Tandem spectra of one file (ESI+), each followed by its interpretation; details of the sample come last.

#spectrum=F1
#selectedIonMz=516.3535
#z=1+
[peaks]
[103.0389,100] C4H7O3+
[104.1070,3]
[121.0647,17] C8H9O+
[133.0858,5]
[147.0649,7] C6H11O4+
[147.0805,3]
[149.0961,1]
[163.1115,1]
[165.0907,20] C10H13O2+
[191.0916,2]
[209.1168,13] C12H17O3+
[235.1173,6] C10H19O6+
[247.2052,13] C17H27O+
[291.2316,18] C19H31O2+
[305.2473,1]
[335.2574,2]
[373.1851,8] C18H29O8+
[439.2800,2]
[516.3514,3] C27H50NO8+ precursor
C27H50NO8+; most likely C27H46O8 as [M+NH4]+. No structure assigned. Elutes at 1213 s.
Possible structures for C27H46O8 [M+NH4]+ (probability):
CCCCCCCCCc1ccc(OCCOCCOCCOCCOCCOCC(=O)O)cc1 (0.17)
CCCCCCC(C)(C)c1ccc(OCCOCCOCCOCCOCCOCC(=O)O)cc1 (in silico) (0.06)
CCC(C)CCC(CC)c1ccc(OCCOCCOCCOCCOCCOCC(=O)O)cc1 (0.04)
not listed (0.73)

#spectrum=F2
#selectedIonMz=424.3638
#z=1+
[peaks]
[95.0854,3]
[97.1014,6] C7H13+
[99.1164,2]
[109.1013,2]
[111.1168,6] C8H15+
[113.1324,3]
[117.0910,5] C6H13O2+
[123.1170,4] C9H15+
[133.0858,100]
[140.1431,2]
[149.0595,5]
[150.0625,2]
[151.0964,8] C6H15O4+
[169.1951,2]
[177.1118,21]
[195.1224,7] C8H19O5+
[239.1484,32] C10H23O6+
[252.2681,25]
[257.2469,6]
[270.2791,8]
[326.2665,4] C19H36NO3+ loss of C3H14O3
[350.2454,2]
[366.3712,2]
[368.2452,2]
[406.2631,3]
[406.3316,3]
[406.3672,2]
[407.3358,13] C22H47O6+ loss of NH3
Laureth-5, CCCCCCCCCCCCOCCOCCOCCOCCOCCO or a close isomer (C22H46O6, [M+NH4]+). Elutes at 1210 s.
Possible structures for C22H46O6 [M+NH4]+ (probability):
Laureth-5, CCCCCCCCCCCCOCCOCCOCCOCCOCCO (0.38)
not listed (0.62)

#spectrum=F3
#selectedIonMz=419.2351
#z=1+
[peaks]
[95.0855,3]
[97.1013,1]
[109.1011,5] C8H13+
[111.0441,1]
[111.1167,2]
[119.0851,2]
[121.1006,2]
[123.0803,8] C8H11O+
[123.1168,4] C9H15+
[135.0806,2]
[137.0960,2]
[137.1321,2]
[139.1114,1]
[147.1165,1]
[149.0224,1]
[149.0596,3]
[149.1322,2]
[151.1475,2]
[153.0904,1]
[155.1068,1]
[163.1489,2]
[251.0464,31] C12H12O4P+
[292.2016,10]
[293.2072,2]
[307.1089,100] C16H20O4P+
[363.1714,89] C20H28O4P+ loss of C4H8
[377.3434,1]
[401.3387,4]
C24H36O4P+; most likely C24H35O4P as [M+H]+. No structure assigned. Elutes at 1183 s.

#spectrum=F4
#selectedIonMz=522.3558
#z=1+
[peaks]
[104.1070,54] C5H14NO+
[124.9996,1]
[184.0730,100] C5H15NO4P+
[258.1097,3]
[339.2892,3]
[504.3443,10] C26H51NO6P+ loss of H2O
[522.3548,24] C26H53NO7P+ precursor
LPC 18:1, C26H52NO7P, [M+H]+; lysophosphatidylcholine by its class-specific fragments. Elutes at 1276 s.

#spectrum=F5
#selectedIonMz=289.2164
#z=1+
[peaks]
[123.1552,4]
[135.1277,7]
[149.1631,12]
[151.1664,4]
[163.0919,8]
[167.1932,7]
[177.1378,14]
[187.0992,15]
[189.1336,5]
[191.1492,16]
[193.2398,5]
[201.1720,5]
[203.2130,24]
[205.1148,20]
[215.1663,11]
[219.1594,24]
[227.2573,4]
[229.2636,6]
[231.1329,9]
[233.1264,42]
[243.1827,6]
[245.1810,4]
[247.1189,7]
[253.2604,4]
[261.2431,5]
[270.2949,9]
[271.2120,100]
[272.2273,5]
Unassigned. Elutes at 1230 s.

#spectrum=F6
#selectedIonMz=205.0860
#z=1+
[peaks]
[93.0697,8] C7H9+
[95.0855,11]
[107.0490,14] C7H7O+ loss of C5H6O2
[107.0854,19] C8H11+ loss of C4H2O3
[109.1011,14]
[121.0648,6] C8H9O+ loss of C4H4O2
[121.1010,37] C9H13+ loss of C3O3
[123.1168,10]
[131.0853,6] C10H11+ loss of C2H2O3
[135.0803,100] C9H11O+ loss of C3H2O2
[135.1165,37]
[145.1013,6]
[147.1156,5]
[149.0594,28] C9H9O2+ loss of C3H4O
[149.0957,22] C10H13O+ loss of C2O2
[149.1322,39]
[159.0800,16] C11H11O+ loss of CH2O2
[159.1162,10]
[161.1322,5]
[163.0755,9] C10H11O2+ loss of C2H2O
[163.1115,21]
[163.1479,15]
[177.0549,7] C10H9O3+ loss of C2H4
[177.0907,43] C11H13O2+ loss of CO
[177.1271,41]
[187.0748,6] C12H11O2+ loss of H2O
[187.1114,19]
[187.1476,11]
Composition C12H13O3+; not identified further. Elutes at 1136 s.

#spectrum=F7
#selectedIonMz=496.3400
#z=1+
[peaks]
[104.1070,56] C5H14NO+
[124.9998,1]
[184.0731,100] C5H15NO4P+
[258.1097,3]
[313.2734,4]
[419.2550,1]
[478.3286,12] C24H49NO6P+ loss of H2O
[496.3391,27] C24H51NO7P+ precursor
Fragments are those of a lysophosphatidylcholine. Mass fits LPC 16:0, C24H50NO7P, as [M+H]+. Elutes at 1215 s.

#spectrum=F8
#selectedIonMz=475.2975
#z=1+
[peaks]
[251.0463,6] C12H12O4P+
[307.1090,40] C16H20O4P+
[363.1714,100] C20H28O4P+
[419.2339,10] C24H36O4P+ loss of C4H8
C28H44O4P+; most likely C28H43O4P as [M+H]+. No structure assigned. Elutes at 1231 s.
Possible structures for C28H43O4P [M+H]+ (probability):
bis(2,4-ditert-butylphenyl) hydrogen phosphate, CC(C)(C)c1ccc(OP(=O)(O)Oc2ccc(C(C)(C)C)cc2C(C)(C)C)c(C(C)(C)C)c1 (0.56)
not listed (0.44)

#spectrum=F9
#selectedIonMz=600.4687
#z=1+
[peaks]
[97.1012,4] C7H13+
[99.1168,3]
[103.0388,3]
[111.1169,4] C8H15+
[113.1325,3]
[117.0909,11] C6H13O2+
[127.1482,1]
[131.0701,4]
[133.0858,100] C6H13O3+
[135.1014,2]
[140.1433,6]
[161.1173,1]
[169.1948,3]
[175.0964,2]
[177.1118,27] C8H17O4+
[184.0731,5]
[185.0772,1]
[213.2209,2]
[221.1377,3]
[255.2316,4]
[256.2354,2]
[257.2470,5] C16H33O2+
[301.2723,2]
[415.2538,2]
[460.4105,4]
[461.4134,2]
[487.4235,3]
[488.4266,2]
Polidocanol, CCCCCCCCCCCCOCCOCCOCCOCCOCCOCCOCCOCCOCCO or a close isomer (C30H62O10, [M+NH4]+). Elutes at 1143 s.
Possible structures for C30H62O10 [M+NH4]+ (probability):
Polidocanol, CCCCCCCCCCCCOCCOCCOCCOCCOCCOCCOCCOCCOCCO (0.44)
not listed (0.56)

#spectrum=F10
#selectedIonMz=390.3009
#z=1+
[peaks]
[98.0965,45] C6H12N+
[109.1011,1]
[123.0801,1]
[127.0388,2]
[128.0423,1]
[235.1686,1]
[236.2012,1]
[247.1693,1]
[287.2360,1]
[306.1811,8]
[315.2316,18] C21H31O2+ loss of C3H9NO
[316.2269,2] C20H30NO2+ loss of C4H10O
[372.2896,43] C24H38NO2+ loss of H2O
[390.2997,100] C24H40NO3+ precursor
C24H40NO3+; most likely C24H39NO3 as [M+H]+. No structure assigned. Elutes at 1180 s.

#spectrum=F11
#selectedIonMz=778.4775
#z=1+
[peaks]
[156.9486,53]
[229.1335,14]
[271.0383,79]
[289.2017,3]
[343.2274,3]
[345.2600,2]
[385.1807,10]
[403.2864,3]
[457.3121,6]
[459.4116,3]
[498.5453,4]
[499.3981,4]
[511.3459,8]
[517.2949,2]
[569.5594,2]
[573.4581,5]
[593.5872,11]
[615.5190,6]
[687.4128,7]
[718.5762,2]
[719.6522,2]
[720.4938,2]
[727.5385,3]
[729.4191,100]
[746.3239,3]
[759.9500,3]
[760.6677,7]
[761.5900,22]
Unassigned. Elutes at 1192 s.

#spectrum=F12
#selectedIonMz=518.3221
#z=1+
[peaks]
[103.0391,3]
[104.1070,49] C5H14NO+
[146.9817,9] C2H5NaO4P+
[313.2737,5] C19H37O3+
[415.2211,1]
[459.2474,100] C21H41NaO7P+ loss of C3H9N
[518.3212,10] C24H50NNaO7P+ precursor
[M+Na]+ of LPC 16:0, C24H50NO7P. Elutes at 1208 s.

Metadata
Source: Homo sapiens
Acquired on: LTQ Orbitrap Velos
Study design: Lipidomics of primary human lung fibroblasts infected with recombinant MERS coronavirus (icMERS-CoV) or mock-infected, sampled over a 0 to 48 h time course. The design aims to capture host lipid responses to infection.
Sample: time: 36 h; method: lipidomics LC-MS/MS, HSST3 column, positive mode; treatment: mock infection (control); material: primary lung fibroblasts
Data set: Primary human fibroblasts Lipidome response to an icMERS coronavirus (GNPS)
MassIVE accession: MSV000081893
